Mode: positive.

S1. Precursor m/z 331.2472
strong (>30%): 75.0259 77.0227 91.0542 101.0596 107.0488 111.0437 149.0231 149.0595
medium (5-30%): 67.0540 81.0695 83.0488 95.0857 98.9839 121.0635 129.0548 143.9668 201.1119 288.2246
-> The ion is C18H35O5+. This ion alone may not settle the call. Estimated probability 0.91. RT 11.1 min.
Peaks:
  201.1119: C10H17O4+ (loss of C8H18O)
  149.0595: C9H9O2+ (loss of C9H26O3)
  129.0548: C6H9O3+
  111.0437: C6H7O2+
  107.0488: C7H7O+
  101.0596: C5H9O2+
  95.0857: C7H11+
  91.0542: C7H7+
  83.0488: C5H7O+
  81.0695: C6H9+
  77.0227: C2H5O3+
  67.0540: C5H7+

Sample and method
Listed for the study as a whole: Aspergillaceae sp., Meruliaceae sp.
MS platform: Q Exactive Plus
Material: unwetted wood shavings
Extract: 50/50 methanol/water
Study: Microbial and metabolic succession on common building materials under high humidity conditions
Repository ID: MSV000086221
